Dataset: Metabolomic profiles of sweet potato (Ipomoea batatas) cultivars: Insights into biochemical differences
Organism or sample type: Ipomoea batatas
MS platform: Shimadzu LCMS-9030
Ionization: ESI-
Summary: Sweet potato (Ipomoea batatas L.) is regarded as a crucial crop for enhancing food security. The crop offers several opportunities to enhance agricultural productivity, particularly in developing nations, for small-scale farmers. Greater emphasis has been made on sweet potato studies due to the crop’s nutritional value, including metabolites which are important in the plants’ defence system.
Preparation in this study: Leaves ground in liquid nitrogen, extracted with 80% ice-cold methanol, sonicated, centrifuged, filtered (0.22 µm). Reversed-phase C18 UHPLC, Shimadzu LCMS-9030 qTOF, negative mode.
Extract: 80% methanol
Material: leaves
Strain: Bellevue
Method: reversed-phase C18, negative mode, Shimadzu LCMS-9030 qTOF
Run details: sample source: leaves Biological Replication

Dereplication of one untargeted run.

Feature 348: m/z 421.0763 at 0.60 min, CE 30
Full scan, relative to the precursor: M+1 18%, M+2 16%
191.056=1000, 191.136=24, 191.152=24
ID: The ion is C17H18NaO11-. Another ion of the same compound would help confirm this.
Fragment ions: 191.056 C7H11O6-

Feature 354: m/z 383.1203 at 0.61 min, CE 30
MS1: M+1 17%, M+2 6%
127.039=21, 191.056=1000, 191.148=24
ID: The ion is C14H23O12-.
Fragment ions: 191.056 C7H11O6-

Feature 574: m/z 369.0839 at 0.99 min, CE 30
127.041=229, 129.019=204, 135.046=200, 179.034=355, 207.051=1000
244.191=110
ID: Likely formula C16H18O10 ([M-H]-, ion C16H17O10-).
Fragment ions: 129.019 C5H5O4- | 179.034 C9H7O4- | 207.051 C7H11O7-
Candidates for C16H18O10 [M-H]-, with the chance of each: 0.13 O=C(C=Cc1ccc(O)c(O)c1)OC1CC(O)(C(=O)O)C(O)C(O)C1O | 0.06 O=C(C=Cc1ccc(O)c(O)c1)OC1C(O)C(O)CC(O)(C(=O)O)C1O (in silico) | 0.81 not listed

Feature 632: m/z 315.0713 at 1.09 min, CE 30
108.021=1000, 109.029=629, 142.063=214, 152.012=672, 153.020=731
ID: Likely formula C13H16O9 ([M-H]-, ion C13H15O9-).
Fragment ions: 108.021 C6H4O2-• | 109.029 C6H5O2- | 153.020 C7H5O4-
Candidates for C13H16O9 [M-H]-, with the chance of each: 0.15 gentisic acid 5-O-beta-glucoside, O=C(O)c1cc(OC2OC(CO)C(O)C(O)C2O)ccc1O | 0.04 Protocatechuic acid 4-O-beta-glucoside, O=C(O)c1ccc(OC2OC(CO)C(O)C(O)C2O)c(O)c1 | 0.03 2,3-dihydroxybenzoic acid 3-O-glucoside, O=C(O)c1cccc(OC2OC(CO)C(O)C(O)C2O)c1O | 0.03 2,5-dihydroxybenzoic acid 2-O-glucoside, O=C(O)c1cc(O)ccc1OC1OC(CO)C(O)C(O)C1O | 0.75 not listed

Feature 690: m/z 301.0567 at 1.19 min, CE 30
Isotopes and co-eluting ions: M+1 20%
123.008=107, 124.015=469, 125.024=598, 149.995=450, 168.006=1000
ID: Likely formula C12H14O9 ([M-H]-, ion C12H13O9-).
Fragment ions: 125.024 C6H5O3- | 168.006 C7H4O5-•

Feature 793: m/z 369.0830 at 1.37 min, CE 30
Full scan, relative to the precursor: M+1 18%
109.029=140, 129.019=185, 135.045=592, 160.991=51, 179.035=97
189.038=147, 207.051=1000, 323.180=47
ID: Likely formula C16H18O10 ([M-H]-, ion C16H17O10-).
Fragment ions: 109.029 C6H5O2- | 129.019 C5H5O4- | 135.045 C8H7O2- | 179.035 C9H7O4- | 207.051 C7H11O7-
Candidates for C16H18O10 [M-H]-, with the chance of each: 0.13 O=C(C=Cc1ccc(O)c(O)c1)OC1CC(O)(C(=O)O)C(O)C(O)C1O | 0.06 O=C(C=Cc1ccc(O)c(O)c1)OC1C(O)C(O)CC(O)(C(=O)O)C1O (in silico) | 0.81 not listed

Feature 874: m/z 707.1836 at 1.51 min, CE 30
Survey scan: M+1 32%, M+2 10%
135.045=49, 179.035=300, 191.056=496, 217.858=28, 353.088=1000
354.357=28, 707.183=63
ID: The ion is C32H35O18-.
Fragment ions: 135.045 C8H7O2- | 179.035 C9H7O4- | 191.056 C7H11O6- | 353.088 C16H17O9- | 707.183 C32H35O18- (precursor)

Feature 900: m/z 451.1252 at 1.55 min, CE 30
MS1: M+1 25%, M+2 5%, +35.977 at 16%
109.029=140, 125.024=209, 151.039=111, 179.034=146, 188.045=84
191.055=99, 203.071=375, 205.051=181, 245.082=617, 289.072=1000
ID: Likely formula C21H24O11 ([M-H]-, ion C21H23O11-).
Fragment ions: 109.029 C6H5O2- | 125.024 C6H5O3- | 151.039 C8H7O3- | 179.034 C9H7O4- | 203.071 C12H11O3- | 205.051 C11H9O4- | 245.082 C14H13O4- | 289.072 C15H13O6-
Candidates for C21H24O11 [M-H]-, with the chance of each: 0.42 Catechin 7-O-glucopyranoside, OCC1OC(Oc2cc(O)c3c(c2)OC(c2ccc(O)c(O)c2)C(O)C3)C(O)C(O)C1O | 0.13 Catechin-5-O-glucoside, OCC1OC(Oc2cc(O)cc3c2CC(O)C(c2ccc(O)c(O)c2)O3)C(O)C(O)C1O | 0.05 Catechin 4'-O-glucopyranoside, OCC1OC(Oc2ccc(C3Oc4cc(O)cc(O)c4CC3O)cc2O)C(O)C(O)C1O | 0.04 Catechin 3'-glucoside, OCC1OC(Oc2cc(C3Oc4cc(O)cc(O)c4CC3O)ccc2O)C(O)C(O)C1O | 0.03 OCC1OC(CO)(OC2Cc3c(O)cc(O)cc3OC2c2ccc(O)c(O)c2)C(O)C1O | 0.33 not listed

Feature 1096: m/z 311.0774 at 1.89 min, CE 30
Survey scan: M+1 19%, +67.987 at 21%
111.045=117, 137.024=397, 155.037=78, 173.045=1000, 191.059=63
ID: The ion is C14H15O8-. Class: Organooxygen compounds.
Fragment ions: 111.045 C6H7O2- | 137.024 C7H5O3- | 173.045 C7H9O5-

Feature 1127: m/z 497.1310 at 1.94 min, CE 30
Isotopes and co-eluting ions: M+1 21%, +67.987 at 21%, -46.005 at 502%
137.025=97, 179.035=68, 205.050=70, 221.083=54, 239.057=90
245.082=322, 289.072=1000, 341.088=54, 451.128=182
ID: The ion is C22H25O13-.
Fragment ions: 137.025 C7H5O3- | 179.035 C9H7O4- | 205.050 C11H9O4- | 221.083 C12H13O4- | 245.082 C14H13O4- | 289.072 C15H13O6- | 341.088 C15H17O9-

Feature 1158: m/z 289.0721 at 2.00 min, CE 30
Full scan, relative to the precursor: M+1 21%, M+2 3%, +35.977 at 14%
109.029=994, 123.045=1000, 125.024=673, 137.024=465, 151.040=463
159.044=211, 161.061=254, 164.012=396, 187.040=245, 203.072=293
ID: Level 2: epicatechin | C15H14O6 | [M-H]- | Oc1cc(O)c2c(c1)OC(c1ccc(O)c(O)c1)C(O)C2 The spectrum does not separate it from 3`,4,4`,5,7-Pentahydroxyflavan (Oc1cc(O)c2c(c1)OC(c1ccc(O)c(O)c1)CC2O). Co-elutes with 1127, which gives this ion as a fragment: possibly formed in the source.
Fragment ions: 109.029 C6H5O2- | 123.045 C7H7O2- | 125.024 C6H5O3- | 137.024 C7H5O3- | 151.040 C8H7O3- | 159.044 C10H7O2- | 161.061 C10H9O2- | 187.040 C11H7O3-

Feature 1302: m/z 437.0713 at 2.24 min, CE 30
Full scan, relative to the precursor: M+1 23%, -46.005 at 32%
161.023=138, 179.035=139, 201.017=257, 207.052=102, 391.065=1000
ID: The ion is C17H18NaO12-. Another ion of the same compound would help confirm this.
Fragment ions: 161.023 C9H5O3- | 179.035 C9H7O4- | 201.017 C9H6NaO4- | 391.065 C16H16NaO10- (CH2O2 lost)

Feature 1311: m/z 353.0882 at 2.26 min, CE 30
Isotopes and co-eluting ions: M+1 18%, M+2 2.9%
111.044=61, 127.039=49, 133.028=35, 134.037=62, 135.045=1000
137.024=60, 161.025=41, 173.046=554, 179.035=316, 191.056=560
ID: The ion is C16H17O9-. Class: Organooxygen compounds.
Fragment ions: 111.044 C6H7O2- | 127.039 C6H7O3- | 135.045 C8H7O2- | 137.024 C7H5O3- | 161.025 C9H5O3- | 173.046 C7H9O5- | 179.035 C9H7O4- | 191.056 C7H11O6-

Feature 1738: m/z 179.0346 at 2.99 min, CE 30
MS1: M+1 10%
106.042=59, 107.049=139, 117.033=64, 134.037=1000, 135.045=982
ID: The ion is C9H7O4-. Possibly formed in the source.
Fragment ions: 107.049 C7H7O- (C2O3 lost) | 134.037 C8H6O2-• | 135.045 C8H7O2- (CO2 lost)

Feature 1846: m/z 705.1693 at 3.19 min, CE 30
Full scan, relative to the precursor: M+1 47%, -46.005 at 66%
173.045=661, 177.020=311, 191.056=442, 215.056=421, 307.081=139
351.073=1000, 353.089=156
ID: The ion is C32H33O18-.
Fragment ions: 173.045 C7H9O5- | 191.056 C7H11O6- | 215.056 C9H11O6- | 307.081 C15H15O7- | 351.073 C16H15O9- | 353.089 C16H17O9-

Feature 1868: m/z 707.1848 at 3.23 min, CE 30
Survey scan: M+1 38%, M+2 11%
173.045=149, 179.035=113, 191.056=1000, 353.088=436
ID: The ion is C32H35O18-.
Fragment ions: 173.045 C7H9O5- | 179.035 C9H7O4- | 191.056 C7H11O6- | 353.088 C16H17O9-

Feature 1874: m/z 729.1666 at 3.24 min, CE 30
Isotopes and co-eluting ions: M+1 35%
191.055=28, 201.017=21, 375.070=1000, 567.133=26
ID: The ion is C32H34NaO18-. Another ion of the same compound would help confirm this.
Fragment ions: 375.070 C16H16NaO9-

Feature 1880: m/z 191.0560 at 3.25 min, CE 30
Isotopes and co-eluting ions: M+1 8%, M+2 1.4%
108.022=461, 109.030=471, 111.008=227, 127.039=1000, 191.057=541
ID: The ion is C7H11O6-. Possibly formed in the source.
Fragment ions: 108.022 C6H4O2-• | 109.030 C6H5O2- (CH6O4 lost) | 111.008 C5H3O3- (C2H8O3 lost) | 127.039 C6H7O3- (CH2O2 + H2O lost) | 191.057 C7H11O6- (precursor)

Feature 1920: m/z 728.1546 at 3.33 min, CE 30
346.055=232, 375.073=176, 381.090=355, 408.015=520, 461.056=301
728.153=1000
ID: Likely formula C23H37N7O14P2S ([M-H]-, ion C23H36N7O14P2S-).
Candidates for C23H37N7O14P2S [M-H]-, with the chance of each: 0.47 3'-dephospho-acetyl-coenzyme A, CC(=O)SCCNC(=O)CCNC(=O)C(O)C(C)(C)COP(=O)(O)OP(=O)(O)OCC1OC(n2cnc3c(N)ncnc32)C(O)C1O | 0.25 CSC(=O)CCCNC(=O)CCNC(=O)C(O)C(C)(C)OP(=O)(O)OP(=O)(O)OCC1OC(n2cnc3c(N)ncnc32)C(O)C1O | 0.28 not listed

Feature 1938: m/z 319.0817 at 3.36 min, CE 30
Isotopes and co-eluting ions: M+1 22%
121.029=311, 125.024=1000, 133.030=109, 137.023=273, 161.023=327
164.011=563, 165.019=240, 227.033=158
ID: Likely formula C16H16O7 ([M-H]-, ion C16H15O7-).
Fragment ions: 121.029 C7H5O2- | 125.024 C6H5O3- | 133.030 C8H5O2- | 165.019 C8H5O4-
Candidates for C16H16O7 [M-H]-, with the chance of each: 0.19 COC1(O)Cc2c(O)cc(O)cc2OC1c1ccc(O)c(O)c1 | 0.17 COC1(c2ccc(O)c(O)c2)Oc2cc(O)cc(O)c2CC1O | 0.04 COC1(O)c2ccc(O)cc2OC(c2ccc(O)c(O)c2)C1O | 0.60 not listed

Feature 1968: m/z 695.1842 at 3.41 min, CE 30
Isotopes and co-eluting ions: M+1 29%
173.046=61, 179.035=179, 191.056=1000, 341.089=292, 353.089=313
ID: The ion is C31H35O18-.
Fragment ions: 173.046 C7H9O5- | 179.035 C9H7O4- | 191.056 C7H11O6-

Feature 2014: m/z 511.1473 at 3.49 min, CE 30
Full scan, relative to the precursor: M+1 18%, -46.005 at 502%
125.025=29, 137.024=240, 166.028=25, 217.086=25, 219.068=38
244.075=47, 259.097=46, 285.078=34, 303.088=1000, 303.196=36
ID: The ion is C23H27O13-. Class: Flavonoids.
Fragment ions: 137.024 C7H5O3- | 259.097 C15H15O4- | 303.088 C16H15O6-

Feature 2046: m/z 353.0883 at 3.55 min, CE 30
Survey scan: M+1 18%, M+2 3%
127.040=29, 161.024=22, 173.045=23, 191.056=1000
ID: The ion is C16H17O9-.
Fragment ions: 191.056 C7H11O6-

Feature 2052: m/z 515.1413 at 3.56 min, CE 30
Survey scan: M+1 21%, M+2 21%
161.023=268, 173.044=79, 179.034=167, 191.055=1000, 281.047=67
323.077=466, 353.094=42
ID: The ion is C22H27O14-.
Fragment ions: 161.023 C9H5O3- | 179.034 C9H7O4- | 191.055 C7H11O6- | 323.077 C15H15O8-

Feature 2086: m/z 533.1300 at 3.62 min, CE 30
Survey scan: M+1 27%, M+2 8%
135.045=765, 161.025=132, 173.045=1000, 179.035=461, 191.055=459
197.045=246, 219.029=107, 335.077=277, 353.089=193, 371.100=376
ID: The ion is C25H25O13-. Class: Organooxygen compounds.
Fragment ions: 135.045 C8H7O2- | 161.025 C9H5O3- | 173.045 C7H9O5- | 179.035 C9H7O4- | 191.055 C7H11O6- | 197.045 C9H9O5- | 219.029 C11H7O5- | 335.077 C16H15O8-

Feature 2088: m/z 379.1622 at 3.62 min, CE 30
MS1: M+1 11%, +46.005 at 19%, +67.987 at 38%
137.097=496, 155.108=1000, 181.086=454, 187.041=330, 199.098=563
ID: The ion is C16H27O10-.
Fragment ions: 137.097 C9H13O- | 155.108 C9H15O2- | 181.086 C10H13O3- | 199.098 C10H15O4-

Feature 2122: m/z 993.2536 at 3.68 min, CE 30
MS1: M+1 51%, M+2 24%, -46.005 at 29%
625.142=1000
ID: The ion is C44H49O26-.
Fragment ions: 625.142 C27H29O17-

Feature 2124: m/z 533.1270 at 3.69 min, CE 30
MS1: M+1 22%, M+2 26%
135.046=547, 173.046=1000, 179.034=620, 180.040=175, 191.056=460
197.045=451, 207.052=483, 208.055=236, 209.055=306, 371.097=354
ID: No annotation.

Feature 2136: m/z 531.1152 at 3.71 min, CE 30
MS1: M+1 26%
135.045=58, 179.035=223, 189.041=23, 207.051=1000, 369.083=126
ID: Likely formula C25H24O13 ([M-H]-, ion C25H23O13-).
Fragment ions: 135.045 C8H7O2- | 179.035 C9H7O4- | 207.051 C7H11O7- | 369.083 C16H17O10-
Candidates for C25H24O13 [M-H]-, with the chance of each: 0.13 O=C(C=Cc1ccc(O)c(O)c1)OOC1CC(O)(C(=O)O)CC(O)C1OC(=O)C=Cc1ccc(O)c(O)c1 | 0.87 not listed

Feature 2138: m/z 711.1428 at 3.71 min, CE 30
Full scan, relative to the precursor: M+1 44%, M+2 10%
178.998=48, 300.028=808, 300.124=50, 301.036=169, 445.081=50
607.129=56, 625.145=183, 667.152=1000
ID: Likely formula C30H32O20 ([M-H]-, ion C30H31O20-).
Fragment ions: 300.028 C15H8O7-• | 301.036 C15H9O7- | 607.129 C27H27O16- | 667.152 C29H31O18- (CO2 lost)
Candidates for C30H32O20 [M-H]-, with the chance of each: 0.14 O=C(O)CC(=O)OCC1OC(OC2C(Oc3c(-c4ccc(O)c(O)c4)oc4cc(O)cc(O)c4c3=O)OC(CO)C(O)C2O)C(O)C(O)C1O (in silico) | 0.07 O=C(O)CC(=O)OCC1OC(Oc2c(-c3ccc(O)c(O)c3)oc3cc(O)cc(O)c3c2=O)C(OC2OC(CO)C(O)C(O)C2O)C(O)C1O (in silico) | 0.79 not listed
